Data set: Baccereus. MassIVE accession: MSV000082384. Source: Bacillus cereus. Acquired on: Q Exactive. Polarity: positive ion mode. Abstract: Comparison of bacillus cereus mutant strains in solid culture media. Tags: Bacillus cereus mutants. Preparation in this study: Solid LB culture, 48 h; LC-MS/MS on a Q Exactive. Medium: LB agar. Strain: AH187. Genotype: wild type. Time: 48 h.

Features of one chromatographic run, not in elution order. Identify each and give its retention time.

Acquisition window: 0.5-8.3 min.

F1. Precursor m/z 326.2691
81.0701 6 C6H9+
83.0858 2
84.0445 10 C4H6NO+
93.0699 4
95.0855 4 C7H11+
107.0856 1
109.1013 14 C8H13+
119.0852 1
126.1277 72 C8H16N+
135.1169 3
149.1327 3
176.1438 1
194.1541 21 C12H20NO+ (C7H16O2 lost)
219.2103 1
226.1804 100 C13H24NO2+ (C6H12O lost)
277.2158 3
308.2580 4
326.2691 34 C19H36NO3+ (precursor)
Identity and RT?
C19H36NO3+; most likely C19H35NO3 as [M+H]+. No structure assigned. RT = 5.9 min

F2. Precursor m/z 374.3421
105.0700 100 C8H9+
122.0965 77 C8H12N+
361.4364 3
374.3421 96 C25H44NO+ (precursor)
Which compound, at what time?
The ion is C25H44NO+. Likely class: Fatty Acyls. RT = 6.0 min

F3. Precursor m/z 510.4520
92.0707 12 C3H10NO2+
256.2271 100 C15H30NO2+
270.2427 44 C16H32NO2+
274.2372 13 C15H32NO3+
288.2534 4
310.2745 1
492.4419 4
Which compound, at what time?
Ion formula probably C31H60NO4+. RT = 6.3 min

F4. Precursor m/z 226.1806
79.0544 30 C6H7+ (C7H17NO2 lost)
81.0701 94 C6H9+ (C7H15NO2 lost)
91.0544 22 C7H7+ (C6H17NO2 lost)
93.0699 37 C7H9+ (C6H15NO2 lost)
95.0856 83 C7H11+ (C6H13NO2 lost)
107.0856 76 C8H11+ (C5H13NO2 lost)
114.9562 38
116.9719 24
121.1011 29 C9H13+ (C4H11NO2 lost)
131.0860 38 C10H11+ (C3H13NO2 lost)
132.9670 19
149.1326 22 C11H17+ (C2H7NO2 lost)
161.9697 41
163.1486 37 C12H19+ (CH5NO2 lost)
173.1328 100 C13H17+ (2 H2O + NH3 lost)
191.1434 20 C13H19O+ (H2O + NH3 lost)
209.1539 26 C13H21O2+ (NH3 lost)
226.1813 40 C13H24NO2+ (precursor)
Which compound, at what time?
The ion is C13H24NO2+. RT = 5.8 min

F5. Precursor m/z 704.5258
81.0703 23 C6H9+
83.0857 9 C6H11+
85.1012 4 C6H13+
93.0700 4
95.0856 28 C7H11+
109.1013 17 C8H13+
112.9999 2
123.1171 5 C9H15+
137.1323 2
169.0259 9 C4H10O5P+
239.2365 3
263.2367 3
283.2626 5 C18H35O2+
311.2944 8 C20H39O2+
391.6647 3
517.7496 2
575.5043 100 C37H67O4+ (CH8NO4P lost)
593.8417 2
Annotation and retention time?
The ion is C38H75NO8P+. Likely class: Glycerophospholipids. RT = 7.1 min

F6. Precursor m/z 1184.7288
140.1070 24 C8H14NO+
154.1228 32 C9H16NO+
158.1179 42 C8H16NO2+
168.1385 27 C10H18NO+
172.1334 100 C9H18NO2+
182.1175 24 C10H16NO2+
186.1126 67 C9H16NO3+
186.1488 51 C10H20NO2+
200.1280 49 C10H18NO3+
286.1652 25
296.1856 34 C16H26NO4+
310.2013 28 C17H28NO4+
314.1959 74 C16H28NO5+
328.2121 31
357.2387 73
371.2544 29
385.2335 24
499.3007 28
Identity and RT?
C58H102N7O18+; most likely C58H98N6O18 as [M+NH4]+. No structure assigned. Likely class: Peptidomimetics. RT = 7.0 min.
Ranked candidates for C58H98N6O18 [M+NH4]+: CC(C)CC1NC(=O)C(C(C)C)OC(=O)C(C)NC(=O)C(CC(C)C)OC(=O)C(C(C)C)NC(=O)C(C(C)C)OC(=O)C(C)NC(=O)C(CC(C)C)OC(=O)C(C(C)C)NC(=O)C(C(C)C)OC(=O)C(C)NC(=O)C(CC(C)C)OC1=O, p=12% | CC(C)CC1OC(=O)C(C)NC(=O)C(CC(C)C)OC(=O)C(C(C)C)NC(=O)C(C(C)C)OC(=O)C(C)NC(=O)C(CC(C)C)OC(=O)C(C(C)C)NC(=O)C(C(C)C)OC(=O)C(C)NC(=O)C(CC(C)C)OC(=O)C(C(C)C)NC1=O, p=9% | Homocereulide, CCC(C)C1OC(=O)C(C)NC(=O)C(CC(C)C)OC(=O)C(C(C)C)NC(=O)C(C(C)C)OC(=O)C(C)NC(=O)C(CC(C)C)OC(=O)C(C(C)C)NC(=O)C(C(C)C)OC(=O)C(C)NC(=O)C(CC(C)C)OC(=O)C(C(C)C)NC1=O, p=4% | not listed, p=75%

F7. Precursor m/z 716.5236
79.0545 3
81.0701 28 C6H9+
83.0858 9 C6H11+
85.1013 8 C6H13+
93.0701 4 C7H9+
95.0857 31 C7H11+
97.1013 4 C7H13+
107.0857 4
109.1012 16 C8H13+
121.1015 8 C9H13+
123.1169 7 C9H15+
137.1326 3
222.9178 2
239.2381 2
306.2798 3
575.5035 100 C37H67O4+ (C2H8NO4P lost)
587.5063 2
601.5197 3
Identity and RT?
Fragments are those of a phosphatidylethanolamine. Mass fits PE 34:2, C39H74NO8P, as [M+H]+. RT = 7.7 min

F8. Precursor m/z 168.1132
83.0607 3
85.0763 3
86.0602 15 C4H8NO+ (C4H6N2 lost)
97.0761 5 C5H9N2+ (C3H5NO lost)
109.0761 100 C6H9N2+ (C2H5NO lost)
110.0601 9 C6H8NO+ (C2H6N2 lost)
123.0915 4 C7H11N2+ (CH3NO lost)
125.0816 3
126.0674 4
126.0772 4
126.0859 3
126.1026 20 C6H12N3+ (C2H2O lost)
126.1276 5
127.0610 3
127.0869 9 C6H11N2O+ (C2H3N lost)
150.1025 7 C8H12N3+ (H2O lost)
151.0868 8 C8H11N2O+ (NH3 lost)
168.1130 50 C8H14N3O+ (precursor)
Which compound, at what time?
C8H14N3O+; most likely C8H13N3O as [M+H]+. No structure assigned. RT = 7.7 min

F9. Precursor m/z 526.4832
92.0707 10 C3H10NO2+
196.2064 1
256.2274 6 C15H30NO2+
270.2427 100 C16H32NO2+
288.2533 10 C16H34NO3+
312.2904 2
508.4734 2
Annotation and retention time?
The ion is C32H64NO4+. RT = 6.9 min

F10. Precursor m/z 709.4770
81.0702 6 C6H9+
95.0856 10 C7H11+
105.1019 5
109.1012 7 C8H13+
119.0384 5
127.9514 5
134.9817 100 CH5NaO4P+
157.9484 6
168.0155 5
204.7575 5
473.2693 6
575.5020 28
597.4868 98
619.3853 6
661.1083 6
666.7478 7
709.4795 27 C38H71NaO8P+ (precursor)
What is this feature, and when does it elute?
C38H71NaO8P+; most likely C38H71O8P as [M+Na]+. No structure assigned. Likely class: Glycerophospholipids. RT = 6.8 min.
Ranked candidates for C38H71O8P [M+Na]+: CCCCCC=CCC=CCCCCCCCC(=O)OC(COC(=O)CCCCCCCCCCCCCCC)COP(=O)(O)OC, p=30% | CCCCCC=CCC=CCCCCCCCC(=O)OCC(COP(=O)(O)OC)OC(=O)CCCCCCCCCCCCCCC (in silico), p=5% | CCCCCCC=CCC=CCCCCCCCC(=O)OC(COC(=O)CCCCCCCCCCCCCC)COP(=O)(O)OC, p=4% | CCCCCC=CCC=CCCCCCCCCCC(=O)OC(COC(=O)CCCCCCCCCCCCC)COP(=O)(O)OC, p=3% | not listed, p=58%

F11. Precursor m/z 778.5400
81.0702 5 C6H9+
86.0966 45 C5H12N+
95.0859 5 C7H11+
146.9819 100 C2H5NaO4P+
184.0743 7
439.0179 5
562.1288 5
573.4861 6
595.4702 50
627.0305 5
710.3228 5
719.4602 31 C39H69NaO8P+ (C3H9N lost)
778.5334 12 C42H78NNaO8P+ (precursor)
What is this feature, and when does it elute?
C42H78NNaO8P+; most likely C42H78NO8P as [M+Na]+. No structure assigned. Likely class: Glycerophospholipids. RT = 7.6 min

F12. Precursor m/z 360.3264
81.0702 2
85.1013 3
95.0857 3
105.0700 100 C8H9+
122.0965 60 C8H12N+
256.2642 2
360.3265 54 C24H42NO+ (precursor)
Annotation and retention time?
C24H42NO+; most likely C24H41NO as [M+H]+. No structure assigned. Likely class: Fatty Acyls. RT = 5.9 min.
Ranked candidates for C24H41NO [M+H]+: C16 0 N-Acyl 2-phenylethylamine, CCCCCCCCCCCCCCCC(=O)NCCc1ccccc1, p=30% | not listed, p=70%

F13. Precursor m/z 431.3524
81.0701 4
85.1014 5 C6H13+
95.0855 3
109.1013 4
137.0595 3
151.0754 26 C9H11O2+
165.0552 5 C9H9O3+
165.0914 11 C10H13O2+
167.0704 100 C9H11O3+
175.0753 5 C11H11O2+
181.0859 5 C10H13O3+
189.0913 9 C12H13O2+
193.0856 18 C11H13O3+
203.1068 9 C13H15O2+
207.1019 17 C12H15O3+
221.1177 5 C13H17O3+
413.3456 3
431.3521 37 C28H47O3+ (precursor)
Which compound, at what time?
The ion is C28H47O3+. RT = 6.1 min

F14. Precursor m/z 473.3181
160.9157 4
192.9173 4
197.8763 4
249.0673 38 C13H14O3P+
267.2759 4
292.2196 4
305.1302 66 C17H22O3P+ (C12H24 lost)
361.1931 100 C21H30O3P+ (C8H16 lost)
417.2556 32 C25H38O3P+ (C4H8 lost)
Which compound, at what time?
C29H46O3P+; most likely C29H45O3P as [M+H]+. No structure assigned. Likely class: Benzene and substituted derivatives. RT = 6.0 min.
Ranked candidates for C29H45O3P [M+H]+: CC(C)(C)c1ccc(OP(C)(=O)Oc2ccc(C(C)(C)C)cc2C(C)(C)C)c(C(C)(C)C)c1, p=25% | bis(2,4-ditert-butylphenyl) methyl phosphite, COP(Oc1ccc(C(C)(C)C)cc1C(C)(C)C)Oc1ccc(C(C)(C)C)cc1C(C)(C)C, p=14% | Cc1cc(C(C)(C)C)c(OP(O)Oc2ccc(C(C)(C)C)cc2C(C)(C)C)c(C(C)(C)C)c1, p=11% | not listed, p=50%

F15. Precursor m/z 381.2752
86.0880 3
142.9439 3
152.0787 3
221.7927 3
239.1757 3
260.1998 3
277.2270 29 C17H29N2O+ (C4H8O3 lost)
278.8265 3
309.2534 100 C18H33N2O2+ (C3H4O2 lost)
309.2860 6
319.2380 7 C19H31N2O2+ (C2H6O2 lost)
325.9430 4
339.2646 6 C19H35N2O3+ (C2H2O lost)
339.7065 3
351.2649 37 C20H35N2O3+ (CH2O lost)
381.2744 3 C21H37N2O4+ (precursor)
Identity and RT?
Ion formula probably C21H37N2O4+. RT = 5.9 min

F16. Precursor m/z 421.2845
223.0864 1
225.0778 1
238.0729 1
249.0775 1
251.0816 100 C15H11N2O2+ (C12H26 lost)
292.1338 3
308.1524 17 C19H20N2O2+•
309.1598 21 C19H21N2O2+ (C8H16 lost)
309.1938 1
321.1609 6 C20H21N2O2+ (C7H16 lost)
322.1633 20
350.1998 24 C22H26N2O2+•
403.2778 1
421.2845 58 C27H37N2O2+ (precursor)
What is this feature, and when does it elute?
C27H37N2O2+; most likely C27H36N2O2 as [M+H]+. No structure assigned. Likely class: Anthracenes. RT = 6.2 min.
Ranked candidates for C27H36N2O2 [M+H]+: 1-(2-ethylhexylamino)-4-(pentylamino)anthracene-9,10-dione, CCCCCNc1ccc(NCC(CC)CCCC)c2c1C(=O)c1ccccc1C2=O, p=10% | CCCCCCCCNc1ccc(NCCCCC)c2c1C(=O)c1ccccc1C2=O (in silico), p=9% | CCCCC(CC)CNc1ccc(NCCC(C)C)c2c1C(=O)c1ccccc1C2=O, p=9% | not listed, p=72%

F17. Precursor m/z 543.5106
92.0708 10 C3H10NO2+
256.2273 100 C15H30NO2+
270.2432 33 C16H32NO2+
274.2382 15 C15H32NO3+
284.2603 1
288.2544 5 C16H34NO3+
298.2737 1
480.4392 6
498.4520 3
Annotation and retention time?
Ion formula probably C32H67N2O4+. RT = 6.4 min

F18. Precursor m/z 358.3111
79.0544 2
81.0700 4 C6H9+
83.0857 4
93.0698 1
95.0856 2
97.1011 2
105.0700 100 C8H9+
122.0965 65 C8H12N+
148.0756 6 C9H10NO+
190.1219 1
218.1538 1
246.1855 1
260.2028 1
358.3110 62 C24H40NO+ (precursor)
Identity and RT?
C24H40NO+; most likely C24H39NO as [M+H]+. No structure assigned. RT = 5.7 min
